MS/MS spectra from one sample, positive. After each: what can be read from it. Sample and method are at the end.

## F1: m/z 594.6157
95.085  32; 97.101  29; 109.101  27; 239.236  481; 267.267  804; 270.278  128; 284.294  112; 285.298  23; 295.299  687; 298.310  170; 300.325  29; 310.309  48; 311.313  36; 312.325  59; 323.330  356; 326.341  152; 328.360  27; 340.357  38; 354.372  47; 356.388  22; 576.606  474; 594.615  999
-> Best formula C39H79NO2 as [M+H]+; not identified further. RT = 3923 s.
Peak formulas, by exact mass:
m/z 239.236 C16H31O+
m/z 267.267 C18H35O+
m/z 270.278 C17H36NO+
m/z 284.294 C18H38NO+
m/z 295.299 C20H39O+
m/z 298.310 C19H40NO+
m/z 310.309 C20H40NO+
m/z 312.325 C20H42NO+
m/z 323.330 C22H43O+
m/z 326.341 C21H44NO+
m/z 340.357 C22H46NO+
m/z 354.372 C23H48NO+
m/z 576.606 C39H78NO+ (loss of H2O)
m/z 594.615 C39H80NO2+ (precursor)

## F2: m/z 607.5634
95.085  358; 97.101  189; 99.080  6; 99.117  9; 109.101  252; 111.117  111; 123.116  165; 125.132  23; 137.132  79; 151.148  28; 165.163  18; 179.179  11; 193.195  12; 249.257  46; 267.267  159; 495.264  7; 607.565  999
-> Ion formula C39H75O4+; adduct and structure open. (p = 1.00). RT = 3944 s.
Peak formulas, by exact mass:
m/z 95.085 C7H11+
m/z 97.101 C7H13+
m/z 109.101 C8H13+
m/z 111.117 C8H15+
m/z 123.116 C9H15+
m/z 125.132 C9H17+
m/z 137.132 C10H17+
m/z 151.148 C11H19+
m/z 165.163 C12H21+
m/z 249.257 C18H33+
m/z 267.267 C18H35O+
m/z 607.565 C39H75O4+ (precursor)

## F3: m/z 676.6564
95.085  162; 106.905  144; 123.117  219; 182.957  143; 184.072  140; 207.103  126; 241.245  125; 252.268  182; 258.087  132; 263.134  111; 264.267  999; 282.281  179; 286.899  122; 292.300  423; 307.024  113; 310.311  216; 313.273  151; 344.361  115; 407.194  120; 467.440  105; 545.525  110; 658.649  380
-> Lipid Cer 44:2;O2 (C44H85NO3, [M+H]+); chains and positions are not fixed. (p = 1.00). RT = 3963 s.
Peak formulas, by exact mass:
m/z 95.085 C7H11+
m/z 123.117 C9H15+
m/z 252.268 C17H34N+
m/z 264.267 C18H34N+
m/z 292.300 C20H38N+
m/z 313.273 C19H37O3+
m/z 545.525 C37H69O2+
m/z 658.649 C44H84NO2+ (loss of H2O)

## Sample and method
Organism: Homo sapiens
Mass spectrometer: LTQ Orbitrap Velos
Preparation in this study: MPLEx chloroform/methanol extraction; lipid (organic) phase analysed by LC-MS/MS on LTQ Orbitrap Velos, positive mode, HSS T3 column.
Study design: Primary human airway epithelial cells were infected with icMERS-CoV or mock-infected and collected over a time course (0 to 48 h) for lipidomics. The design allows comparison of infected versus mock cells at matched time points.
Treatment: mock infection
Material: primary human airway epithelial cells
Extract: MPLEx chloroform/methanol, organic phase
Time: 12 h
Method: lipidomics, positive mode, LTQ Orbitrap Velos, HSS T3 column
Study: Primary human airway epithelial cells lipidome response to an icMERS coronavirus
